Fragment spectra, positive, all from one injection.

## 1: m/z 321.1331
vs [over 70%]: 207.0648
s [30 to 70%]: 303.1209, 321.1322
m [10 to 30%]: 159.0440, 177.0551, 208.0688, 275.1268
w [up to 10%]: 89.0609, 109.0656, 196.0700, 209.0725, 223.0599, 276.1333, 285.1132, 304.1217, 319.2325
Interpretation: [M+H]+ of C17H20O6: mycophenolic acid, COc1c(C)c2c(c(O)c1CC=C(C)CCC(=O)O)C(=O)OC2, or an isomer much like it. Likely class: Isocoumarans. Observed at 214 s.
Peak formulas, by exact mass: 159.0440: C10H7O2+; 177.0551: C10H9O3+; 207.0648: C11H11O4+; 275.1268: C16H19O4+; 321.1322: C17H21O6+ (precursor)
Chance of each structure for C17H20O6 [M+H]+: mycophenolic acid, COc1c(C)c2c(c(O)c1CC=C(C)CCC(=O)O)C(=O)OC2 (0.38); COc1c(C)c2c(c(O)c1CC=C(C)CCC(=O)O)CC(=O)O2 (0.04); none of these (0.58)

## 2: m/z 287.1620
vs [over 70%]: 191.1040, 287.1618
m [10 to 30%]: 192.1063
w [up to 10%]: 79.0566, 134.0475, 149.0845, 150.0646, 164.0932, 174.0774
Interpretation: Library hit: abacavir; C14H18N6O; [M+H]+; Nc1nc(NC2CC2)c2ncn(C3C=CC(CO)C3)c2n1. Compound class: Nucleosides, nucleotides, and analogues / Nucleoside and nucleotide analogues. Observed at 154 s.
Peak formulas, by exact mass: 164.0932: C7H10N5+; 174.0774: C8H8N5+; 191.1040: C8H11N6+ (*n1cnc2c(NC3CC3)nc(N)nc21); 287.1618: C14H19N6O+ (precursor)

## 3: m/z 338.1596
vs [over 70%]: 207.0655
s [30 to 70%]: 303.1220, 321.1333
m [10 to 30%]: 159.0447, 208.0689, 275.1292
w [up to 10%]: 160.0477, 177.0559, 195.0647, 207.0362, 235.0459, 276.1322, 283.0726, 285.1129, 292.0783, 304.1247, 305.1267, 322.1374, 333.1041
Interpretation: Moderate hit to mycophenolic acid, COc1c(C)c2c(c(O)c1CC=C(C)CCC(=O)O)C(=O)OC2; C17H20O6 as [M+NH4]+. The formula is firmer than the structure. Compound class: Organoheterocyclic compounds / Isocoumarans. Observed at 270 s.
Peak formulas, by exact mass: 159.0447: C10H7O2+; 177.0559: C10H9O3+; 195.0647: C10H11O4+; 207.0655: C11H11O4+; 275.1292: C16H19O4+; 285.1129: C17H17O4+; 303.1220: C17H19O5+; 321.1333: C17H21O6+

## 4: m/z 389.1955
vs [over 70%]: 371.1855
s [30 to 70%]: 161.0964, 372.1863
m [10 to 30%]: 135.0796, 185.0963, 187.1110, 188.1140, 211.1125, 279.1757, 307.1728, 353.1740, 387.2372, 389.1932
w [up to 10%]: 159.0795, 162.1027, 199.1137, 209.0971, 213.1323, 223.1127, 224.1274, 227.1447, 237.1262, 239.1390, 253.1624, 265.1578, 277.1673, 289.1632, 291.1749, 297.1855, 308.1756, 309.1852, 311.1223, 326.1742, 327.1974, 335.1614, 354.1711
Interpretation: C22H29O6+; most likely C22H28O6 as [M+H]+. No structure assigned. Likely class: Steroids and steroid derivatives. Observed at 233 s.
Peak formulas, by exact mass: 161.0964: C11H13O+; 185.0963: C13H13O+; 187.1110: C13H15O+; 209.0971: C15H13O+; 211.1125: C15H15O+; 223.1127: C16H15O+; 227.1447: C16H19O+; 265.1578: C19H21O+; 279.1757: C20H23O+; 291.1749: C21H23O+; 297.1855: C20H25O2+; 309.1852: C21H25O2+; 353.1740: C22H25O4+; 371.1855: C22H27O5+; 389.1932: C22H29O6+ (precursor)
Chance of each structure for C22H28O6 [M+H]+: CC1CC2C(C(O)CC3(C)C2CCC3(O)C(=O)C(=O)O)C2(C)C=CC(=O)C=C12 (in silico) (0.16); none of these (0.84)

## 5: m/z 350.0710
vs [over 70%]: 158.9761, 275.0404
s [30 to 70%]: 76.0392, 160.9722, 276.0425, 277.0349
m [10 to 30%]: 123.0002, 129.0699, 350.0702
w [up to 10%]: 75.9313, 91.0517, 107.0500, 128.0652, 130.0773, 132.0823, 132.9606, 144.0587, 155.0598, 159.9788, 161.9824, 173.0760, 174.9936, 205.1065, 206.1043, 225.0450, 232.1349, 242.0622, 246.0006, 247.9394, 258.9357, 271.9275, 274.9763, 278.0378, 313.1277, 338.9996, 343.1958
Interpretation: C18H18Cl2NO2+; most likely C18H17Cl2NO2 as [M+H]+. No structure assigned. Observed at 301 s.
Peak formulas, by exact mass: 76.0392: C2H6NO2+; 107.0500: C7H7O+; 123.0002: C7H4Cl+; 129.0699: C10H9+; 158.9761: C7H5Cl2+; 275.0404: C16H13Cl2+; 350.0702: C18H18Cl2NO2+ (precursor)
Chance of each structure for C18H17Cl2NO2 [M+H]+: COC(=O)NC1CCC(c2ccc(Cl)c(Cl)c2)c2ccccc21 (0.15); CN(C(=O)O)C1CCC(c2ccc(Cl)c(Cl)c2)c2ccccc21 (in silico) (0.07); none of these (0.78)

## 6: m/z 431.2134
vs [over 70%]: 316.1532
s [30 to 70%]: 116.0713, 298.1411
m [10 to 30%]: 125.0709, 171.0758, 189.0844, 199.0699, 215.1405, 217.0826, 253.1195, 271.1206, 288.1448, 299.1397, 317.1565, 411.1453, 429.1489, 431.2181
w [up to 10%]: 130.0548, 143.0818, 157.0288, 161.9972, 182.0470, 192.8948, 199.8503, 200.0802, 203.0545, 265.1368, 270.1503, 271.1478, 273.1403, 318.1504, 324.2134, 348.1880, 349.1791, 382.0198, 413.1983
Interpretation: C18H31N4O8+; most likely C18H30N4O8 as [M+H]+. No structure assigned. Likely class: Carboxylic acids and derivatives. Observed at 139 s.
Peak formulas, by exact mass: 116.0713: C5H10NO2+; 125.0709: C6H9N2O+; 143.0818: C6H11N2O2+; 171.0758: C7H11N2O3+; 203.0545: C8H11O6+; 215.1405: C10H19N2O3+; 217.0826: C8H13N2O5+; 253.1195: C12H17N2O4+; 270.1503: C17H20NO2+; 271.1206: C16H17NO3+•; 273.1403: C7H21N4O7+; 288.1448: C13H22NO6+; 298.1411: C13H20N3O5+; 299.1397: C17H19N2O3+; 431.2181: C18H31N4O8+ (precursor)

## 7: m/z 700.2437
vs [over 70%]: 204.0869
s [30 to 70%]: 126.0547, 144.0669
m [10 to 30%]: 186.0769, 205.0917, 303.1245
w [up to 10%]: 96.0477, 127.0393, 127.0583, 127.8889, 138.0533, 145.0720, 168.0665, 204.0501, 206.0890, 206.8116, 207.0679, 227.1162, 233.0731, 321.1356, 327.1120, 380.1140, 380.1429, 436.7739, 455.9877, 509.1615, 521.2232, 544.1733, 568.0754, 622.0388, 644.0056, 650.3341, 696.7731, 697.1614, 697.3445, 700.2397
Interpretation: Ion formula C31H42NO17+; adduct and structure open. Likely class: Organooxygen compounds. Observed at 210 s.
Peak formulas, by exact mass: 126.0547: C6H8NO2+; 186.0769: C8H12NO4+; 204.0501: C7H10NO6+; 204.0869: C8H14NO5+; 303.1245: C17H19O5+; 380.1140: C21H18NO6+; 380.1429: C29H18N+; 700.2397: C31H42NO17+ (precursor)

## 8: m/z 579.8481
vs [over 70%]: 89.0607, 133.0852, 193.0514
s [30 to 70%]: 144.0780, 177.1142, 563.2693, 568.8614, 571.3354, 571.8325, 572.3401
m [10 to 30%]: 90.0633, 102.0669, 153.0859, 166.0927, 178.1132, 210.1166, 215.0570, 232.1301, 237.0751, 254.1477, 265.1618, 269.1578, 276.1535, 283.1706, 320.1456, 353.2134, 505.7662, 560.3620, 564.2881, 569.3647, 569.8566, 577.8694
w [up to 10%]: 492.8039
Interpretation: No confident match or formula. Observed at 222 s.

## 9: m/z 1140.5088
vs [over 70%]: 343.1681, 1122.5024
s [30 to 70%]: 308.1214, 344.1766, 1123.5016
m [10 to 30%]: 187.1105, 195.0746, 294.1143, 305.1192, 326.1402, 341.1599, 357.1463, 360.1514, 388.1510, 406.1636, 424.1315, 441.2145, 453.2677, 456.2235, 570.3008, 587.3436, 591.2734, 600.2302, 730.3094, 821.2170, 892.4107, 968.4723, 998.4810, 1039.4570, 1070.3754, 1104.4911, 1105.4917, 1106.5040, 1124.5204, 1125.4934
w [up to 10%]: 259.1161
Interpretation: [M+H]+ of C58H73N7O17: Anidulafungin, CCCCCOc1ccc(-c2ccc(-c3ccc(C(=O)NC4CC(O)C(O)NC(=O)C5C(O)C(C)CN5C(=O)C(C(C)O)NC(=O)C(C(O)C(O)c5ccc(O)cc5)NC(=O)C5CC(O)CN5C(=O)C(C(C)O)NC4=O)cc3)cc2)cc1, or an isomer much like it. Observed at 326 s.
Peak formulas, by exact mass: 187.1105: C11H13N3+•; 259.1161: C8H15N6O4+; 294.1143: C18H16NO3+; 308.1214: C9H18N5O7+; 998.4810: C53H68N5O14+; 1039.4570: C55H67N4O16+; 1104.4911: C58H70N7O15+; 1122.5024: C58H72N7O16+; 1125.4934: C57H71N7O17+•
Chance of each structure for C58H73N7O17 [M+H]+: Anidulafungin, CCCCCOc1ccc(-c2ccc(-c3ccc(C(=O)NC4CC(O)C(O)NC(=O)C5C(O)C(C)CN5C(=O)C(C(C)O)NC(=O)C(C(O)C(O)c5ccc(O)cc5)NC(=O)C5CC(O)CN5C(=O)C(C(C)O)NC4=O)cc3)cc2)cc1 (1.00); none of these (0.00)

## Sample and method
Sample origin: Homo sapiens
Instrument: maXis impact HD
Preparation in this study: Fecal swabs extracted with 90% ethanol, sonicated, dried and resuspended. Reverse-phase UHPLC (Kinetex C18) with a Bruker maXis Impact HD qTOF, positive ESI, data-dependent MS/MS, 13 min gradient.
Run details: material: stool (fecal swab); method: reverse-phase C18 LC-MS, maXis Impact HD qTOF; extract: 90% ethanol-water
Title: American Gut Phase 1 - Metabolomics
